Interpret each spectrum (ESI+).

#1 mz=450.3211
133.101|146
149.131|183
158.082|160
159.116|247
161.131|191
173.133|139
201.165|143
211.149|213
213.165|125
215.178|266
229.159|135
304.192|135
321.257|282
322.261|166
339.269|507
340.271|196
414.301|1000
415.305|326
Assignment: Putatively glycodeoxycholic acid (C26H43NO5, [M+H]+): CC(CCC(=O)NCC(=O)O)C1CCC2C3CCC4CC(O)CCC4(C)C3CC(O)C12C Regioisomers cannot be ruled out by MS2. Compound class: Lipids and lipid-like molecules / Steroids and steroid derivatives. RT = 5.9 min.
Peak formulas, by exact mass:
- 414.301 = C26H40NO3+
- 321.257 = C24H33+
- 229.159 = C16H21O+
- 173.133 = C13H17+
- 161.131 = C12H17+
- 159.116 = C12H15+
- 158.082 = C7H12NO3+ (*C(C)CCC(=O)NCC(=O)O)
- 149.131 = C11H17+
- 133.101 = C10H13+

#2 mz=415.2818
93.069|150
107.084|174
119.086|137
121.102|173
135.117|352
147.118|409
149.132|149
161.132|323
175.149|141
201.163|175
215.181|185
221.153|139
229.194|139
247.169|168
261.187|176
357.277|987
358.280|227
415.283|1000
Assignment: ChenoDeoxyCholic acid, CC(CCC(=O)O)C1CCC2C3C(O)CC4CC(O)CCC4(C)C3CCC12C or a close isomer (C24H40O4, [M+Na]+). Likely class: Steroids and steroid derivatives. RT = 6.2 min.
Candidates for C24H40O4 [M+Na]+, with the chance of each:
- Deoxycholic acid, CC(CCC(=O)O)C1CCC2C3CCC4CC(O)CCC4(C)C3CC(O)C12C 0.30
- ChenoDeoxyCholic acid, CC(CCC(=O)O)C1CCC2C3C(O)CC4CC(O)CCC4(C)C3CCC12C 0.06
- CC(CCC(=O)O)C1CCC2C3CCC4CC(O)CCC4(C)C3C(O)CC12C 0.05
- Hyodeoxycholic acid, CC(CCC(=O)O)C1CCC2C3CC(O)C4CC(O)CCC4(C)C3CCC12C 0.03
- other 0.56
Peak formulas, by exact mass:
- 415.283 = precursor
- 357.277 = C22H38NaO2+
- 247.169 = C16H23O2+
- 229.194 = C17H25+
- 221.153 = C14H21O2+
- 201.163 = C15H21+
- 175.149 = C13H19+
- 161.132 = C12H17+
- 149.132 = C11H17+
- 147.118 = C11H15+
- 135.117 = C10H15+
- 121.102 = C9H13+
- 119.086 = C9H11+
- 93.069 = C7H9+

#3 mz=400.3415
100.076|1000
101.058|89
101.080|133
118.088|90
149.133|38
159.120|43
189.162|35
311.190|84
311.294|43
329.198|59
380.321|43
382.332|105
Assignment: Ion formula C23H46NO4+; adduct and structure open. RT = 7.2 min.
Peak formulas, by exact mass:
- 382.332 = C23H44NO3+
- 311.294 = C20H39O2+
- 100.076 = C5H10NO+

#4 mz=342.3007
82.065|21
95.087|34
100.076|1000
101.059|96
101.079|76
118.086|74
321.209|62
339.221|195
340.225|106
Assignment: Ion C20H40NO3+, likely [M+H]+ of C20H39NO3; structure open. RT = 7.8 min.
Peak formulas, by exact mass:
- 118.086 = C5H12NO2+
- 101.059 = C5H9O2+
- 100.076 = C5H10NO+

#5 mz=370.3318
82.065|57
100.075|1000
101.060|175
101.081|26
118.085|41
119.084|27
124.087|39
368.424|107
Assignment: Ion formula C22H44NO3+; adduct and structure open. RT = 8.5 min.
Peak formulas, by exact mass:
- 118.085 = C5H12NO2+
- 101.060 = C5H9O2+
- 100.075 = C5H10NO+
- 82.065 = C5H8N+

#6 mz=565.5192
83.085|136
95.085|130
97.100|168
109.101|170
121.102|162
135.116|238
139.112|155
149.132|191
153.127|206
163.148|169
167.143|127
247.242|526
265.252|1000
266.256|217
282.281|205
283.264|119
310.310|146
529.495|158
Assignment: Ion formula C36H69O4+; adduct and structure open. Likely class: Fatty Acyls. RT = 9.1 min.
Peak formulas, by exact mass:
- 265.252 = C18H33O+
- 247.242 = C18H31+
- 167.143 = C11H19O+
- 163.148 = C12H19+
- 153.127 = C10H17O+
- 149.132 = C11H17+
- 139.112 = C9H15O+
- 135.116 = C10H15+
- 121.102 = C9H13+
- 109.101 = C8H13+
- 97.100 = C7H13+
- 95.085 = C7H11+
- 83.085 = C6H11+

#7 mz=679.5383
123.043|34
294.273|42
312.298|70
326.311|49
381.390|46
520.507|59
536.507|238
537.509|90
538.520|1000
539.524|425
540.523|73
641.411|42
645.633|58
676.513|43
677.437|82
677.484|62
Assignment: [M+H]+ of PE-Cer 34:0;O3, C36H75N2O7P. RT = 9.7 min.
Peak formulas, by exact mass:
- 538.520 = C34H68NO3+
- 520.507 = C34H66NO2+

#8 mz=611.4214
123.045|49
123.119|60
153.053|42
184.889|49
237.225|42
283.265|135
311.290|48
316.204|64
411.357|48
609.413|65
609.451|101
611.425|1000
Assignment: No annotation. RT = 10.2 min

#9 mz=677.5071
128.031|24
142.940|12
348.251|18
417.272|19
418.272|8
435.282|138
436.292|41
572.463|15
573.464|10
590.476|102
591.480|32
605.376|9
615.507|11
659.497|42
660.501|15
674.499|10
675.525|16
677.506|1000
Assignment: Ion C37H70N2NaO7+, likely [M+Na]+ of C37H70N2O7; structure open. Likely class: Carboxylic acids and derivatives. RT = 10.8 min.
Candidates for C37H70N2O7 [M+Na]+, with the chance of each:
- CC(C)CCCCCCCCCCCC(=O)OC(CCCCCCCCCCCC(C)C)CC(=O)NCC(=O)NC(CO)C(=O)O 0.48
- NAGlySer 15:0/17:0, CCCCCCCCCCCCCCC(=O)OC(CCCCCCCC)CCCCCCCC(=O)NCC(=O)NC(CO)C(=O)O 0.07
- CCCC(C)CCCCCCCCCC(CC(=O)NCC(=O)NC(CO)C(=O)O)OC(=O)CCCCCCCCCCCC(C)C 0.05
- other 0.40
Peak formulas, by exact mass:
- 677.506 = precursor
- 659.497 = C37H68N2NaO6+
- 615.507 = C36H68N2NaO4+
- 573.464 = C35H61N2O4+
- 572.463 = C34H63NNaO4+
- 435.282 = C22H40N2NaO5+
- 417.272 = C22H38N2NaO4+
- 348.251 = C19H35NNaO3+
- 128.031 = C3H7NNaO3+

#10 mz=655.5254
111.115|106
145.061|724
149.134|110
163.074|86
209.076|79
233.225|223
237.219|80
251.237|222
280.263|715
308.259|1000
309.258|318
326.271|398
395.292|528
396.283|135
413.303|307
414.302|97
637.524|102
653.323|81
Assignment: Ion C37H71N2O7+, likely [M+H]+ of C37H70N2O7; structure open. Likely class: Carboxylic acids and derivatives. RT = 10.9 min.
Candidates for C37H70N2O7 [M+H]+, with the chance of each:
- CC(C)CCCCCCCCCCCC(=O)OC(CCCCCCCCCCCC(C)C)CC(=O)NCC(=O)NC(CO)C(=O)O 0.49
- NAGlySer 15:0/17:0, CCCCCCCCCCCCCCC(=O)OC(CCCCCCCC)CCCCCCCC(=O)NCC(=O)NC(CO)C(=O)O 0.05
- other 0.46
Peak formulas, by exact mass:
- 326.271 = C22H34N2+•
- 309.258 = C23H33+
- 308.259 = C19H34NO2+
- 280.263 = C18H34NO+
- 251.237 = C17H31O+
- 233.225 = C17H29+
- 209.076 = C6H13N2O6+
- 145.061 = C5H9N2O3+

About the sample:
Source: Homo sapiens
MS platform: maXis
Study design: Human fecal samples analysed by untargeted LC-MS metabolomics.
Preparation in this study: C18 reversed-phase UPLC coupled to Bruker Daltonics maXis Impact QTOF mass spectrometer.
Material: feces
Method: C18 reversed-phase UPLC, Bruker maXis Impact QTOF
Study: ONR - Human- QTOF
